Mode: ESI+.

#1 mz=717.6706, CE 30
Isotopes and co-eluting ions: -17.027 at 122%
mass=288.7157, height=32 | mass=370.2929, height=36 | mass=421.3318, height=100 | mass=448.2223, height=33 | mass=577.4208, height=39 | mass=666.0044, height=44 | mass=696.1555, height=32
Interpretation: Unknown. Elutes at 1052 s.

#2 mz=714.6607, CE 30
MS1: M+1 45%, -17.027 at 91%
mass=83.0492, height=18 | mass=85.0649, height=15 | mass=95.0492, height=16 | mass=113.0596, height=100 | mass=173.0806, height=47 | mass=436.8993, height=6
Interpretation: Ion C43H88NO6+; neutral C43H84O6, RDBE 2; structure open. Elutes at 1052 s.
Assigned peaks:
  m/z 83.0492 C5H7O+
  m/z 85.0649 C5H9O+
  m/z 95.0492 C6H7O+
  m/z 113.0596 C6H9O2+
  m/z 173.0806 C8H13O4+

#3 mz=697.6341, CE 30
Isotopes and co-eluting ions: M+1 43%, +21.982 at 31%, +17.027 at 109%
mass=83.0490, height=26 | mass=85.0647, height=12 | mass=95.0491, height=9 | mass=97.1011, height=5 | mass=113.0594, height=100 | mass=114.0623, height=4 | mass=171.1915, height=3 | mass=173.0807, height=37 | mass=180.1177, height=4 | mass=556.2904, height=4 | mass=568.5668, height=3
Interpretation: Level 4: C43H84O6 | [M+H]+. Elutes at 1052 s.
Assigned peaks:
  m/z 83.0490 C5H7O+
  m/z 85.0647 C5H9O+
  m/z 95.0491 C6H7O+
  m/z 97.1011 C7H13+
  m/z 113.0594 C6H9O2+
  m/z 173.0807 C8H13O4+

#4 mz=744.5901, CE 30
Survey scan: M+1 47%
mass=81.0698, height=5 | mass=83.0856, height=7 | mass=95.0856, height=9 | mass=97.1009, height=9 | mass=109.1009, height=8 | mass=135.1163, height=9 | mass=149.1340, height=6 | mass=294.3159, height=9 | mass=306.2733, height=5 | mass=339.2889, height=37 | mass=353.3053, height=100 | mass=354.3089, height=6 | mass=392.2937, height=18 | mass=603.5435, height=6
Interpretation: Ion formula C42H83NO7P+; adduct and structure open. Confidence 1.00. Elutes at 1052 s.
Assigned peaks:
  m/z 81.0698 C6H9+
  m/z 83.0856 C6H11+
  m/z 95.0856 C7H11+
  m/z 97.1009 C7H13+
  m/z 109.1009 C8H13+
  m/z 135.1163 C10H15+
  m/z 294.3159 C20H40N+
  m/z 339.2889 C21H39O3+
  m/z 353.3053 C22H41O3+
  m/z 392.2937 C27H38NO+

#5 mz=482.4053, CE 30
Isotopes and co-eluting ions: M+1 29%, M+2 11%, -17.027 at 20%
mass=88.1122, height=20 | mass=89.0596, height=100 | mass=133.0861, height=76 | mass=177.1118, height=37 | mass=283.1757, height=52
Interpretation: Likely formula C25H52O7 ([M+NH4]+, ion C25H56NO7+). Confidence 0.93. Elutes at 1053 s.
Ranked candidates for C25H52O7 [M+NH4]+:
  CCCCCCCCCCCCCOCCOCCOCCOCCOCCOCCO 28%
  CCCCCCCCCCCC(C)OCCOCCOCCOCCOCCOCCO (in silico) 6%
  something else 66%

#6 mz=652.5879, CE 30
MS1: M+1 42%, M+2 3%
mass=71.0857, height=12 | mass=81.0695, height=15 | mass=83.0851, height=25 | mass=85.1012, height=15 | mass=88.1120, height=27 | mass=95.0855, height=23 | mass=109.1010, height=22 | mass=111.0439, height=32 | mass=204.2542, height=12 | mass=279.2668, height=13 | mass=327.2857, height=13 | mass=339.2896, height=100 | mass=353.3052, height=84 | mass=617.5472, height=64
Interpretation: Ion formula C40H78NO5+; adduct and structure open. Confidence 1.00. Elutes at 1053 s.
Assigned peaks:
  m/z 71.0857 C5H11+
  m/z 81.0695 C6H9+
  m/z 83.0851 C6H11+
  m/z 85.1012 C6H13+
  m/z 95.0855 C7H11+
  m/z 109.1010 C8H13+
  m/z 111.0439 C6H7O2+
  m/z 279.2668 C19H35O+
  m/z 339.2896 C21H39O3+
  m/z 353.3052 C22H41O3+

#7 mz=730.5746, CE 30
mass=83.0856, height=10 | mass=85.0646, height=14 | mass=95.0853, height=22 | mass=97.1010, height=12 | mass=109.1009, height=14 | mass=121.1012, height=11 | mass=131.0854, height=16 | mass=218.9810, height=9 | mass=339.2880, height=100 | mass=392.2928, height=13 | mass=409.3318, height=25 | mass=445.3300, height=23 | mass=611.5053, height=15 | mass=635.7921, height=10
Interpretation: Ion formula C41H81NO7P+; adduct and structure open. Confidence 0.99. Elutes at 1053 s.
Assigned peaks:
  m/z 83.0856 C6H11+
  m/z 85.0646 C5H9O+
  m/z 95.0853 C7H11+
  m/z 97.1010 C7H13+
  m/z 109.1009 C8H13+
  m/z 121.1012 C9H13+
  m/z 131.0854 C10H11+
  m/z 339.2880 C21H39O3+
  m/z 392.2928 C20H43NO4P+

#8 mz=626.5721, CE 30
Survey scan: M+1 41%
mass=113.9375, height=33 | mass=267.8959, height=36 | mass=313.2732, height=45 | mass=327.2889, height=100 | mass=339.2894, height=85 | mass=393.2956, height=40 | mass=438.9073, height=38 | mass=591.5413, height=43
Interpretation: Likely formula C38H72O5 ([M+NH4]+, ion C38H76NO5+). Confidence 0.96. Elutes at 1054 s.
Assigned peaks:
  m/z 313.2732 C19H37O3+
  m/z 327.2889 C20H39O3+
  m/z 339.2894 C21H39O3+

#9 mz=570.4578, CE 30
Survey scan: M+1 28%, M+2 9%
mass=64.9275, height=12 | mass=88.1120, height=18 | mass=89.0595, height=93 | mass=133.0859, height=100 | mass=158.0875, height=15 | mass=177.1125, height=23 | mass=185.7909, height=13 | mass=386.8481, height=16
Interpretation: Likely formula C29H60O9 ([M+NH4]+, ion C29H64NO9+). Class: Organooxygen compounds. Confidence 0.91. Elutes at 1054 s.
Ranked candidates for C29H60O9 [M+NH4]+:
  CCCCCCCCCCCC(C)OCCOCCOCCOCCOCCOCCOCCOCCO 26%
  CCCCCCCCCCCCCOCCOCCOCCOCCOCCOCCOCCOCCO 14%
  CCCCCCCCCCC(CC)OCCOCCOCCOCCOCCOCCOCCOCCO (in silico) 4%
  CCCCCCC(CCCCCC)OCCOCCOCCOCCOCCOCCOCCOCCO (in silico) 3%
  something else 53%
Assigned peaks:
  m/z 89.0595 C4H9O2+
  m/z 133.0859 C6H13O3+
  m/z 177.1125 C8H17O4+

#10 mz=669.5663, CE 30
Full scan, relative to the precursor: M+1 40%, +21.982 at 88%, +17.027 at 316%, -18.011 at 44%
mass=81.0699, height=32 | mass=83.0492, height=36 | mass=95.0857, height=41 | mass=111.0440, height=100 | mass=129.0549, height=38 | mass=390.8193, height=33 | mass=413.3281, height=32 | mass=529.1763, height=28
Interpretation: Likely formula C40H76O7 ([M+H]+, ion C40H77O7+). Confidence 0.91. Elutes at 1054 s.
Assigned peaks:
  m/z 81.0699 C6H9+
  m/z 83.0492 C5H7O+
  m/z 95.0857 C7H11+
  m/z 111.0440 C6H7O2+
  m/z 129.0549 C6H9O3+

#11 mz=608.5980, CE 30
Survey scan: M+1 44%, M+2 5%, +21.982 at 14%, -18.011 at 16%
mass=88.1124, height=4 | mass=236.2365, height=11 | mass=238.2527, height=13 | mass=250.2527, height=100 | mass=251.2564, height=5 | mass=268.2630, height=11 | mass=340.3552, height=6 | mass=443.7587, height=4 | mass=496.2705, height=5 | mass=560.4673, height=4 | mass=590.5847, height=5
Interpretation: Ion formula C39H78NO3+; adduct and structure open. Confidence 1.00. Elutes at 1054 s.
Assigned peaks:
  m/z 88.1124 C5H14N+
  m/z 236.2365 C16H30N+
  m/z 238.2527 C16H32N+
  m/z 250.2527 C17H32N+
  m/z 268.2630 C17H34NO+
  m/z 590.5847 C39H76NO2+ loss of H2O

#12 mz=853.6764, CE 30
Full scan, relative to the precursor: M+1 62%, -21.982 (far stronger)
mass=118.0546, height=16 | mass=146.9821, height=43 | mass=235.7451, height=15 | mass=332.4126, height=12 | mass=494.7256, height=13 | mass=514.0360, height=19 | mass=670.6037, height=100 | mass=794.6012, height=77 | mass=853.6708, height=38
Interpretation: [M+Na]+ of SM 42:1;O3, C47H95N2O7P. Confidence 0.91. Elutes at 1055 s.
Assigned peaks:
  m/z 146.9821 C2H5NaO4P+
  m/z 794.6012 C44H86NNaO7P+ loss of C3H9N
  m/z 853.6708 precursor

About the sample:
Organism: Caenorhabditis elegans
Acquired on: Thermo Orbitrap ID-X Tribrid
Sample metadata: method: positive mode lipidomics, C18; genotype: wild type; medium: NGM plates with OP50, 51 mM NaCl; material: whole worms (day 1 adults); time: day 1 adult; sample source: C.Elegans tissue
Study: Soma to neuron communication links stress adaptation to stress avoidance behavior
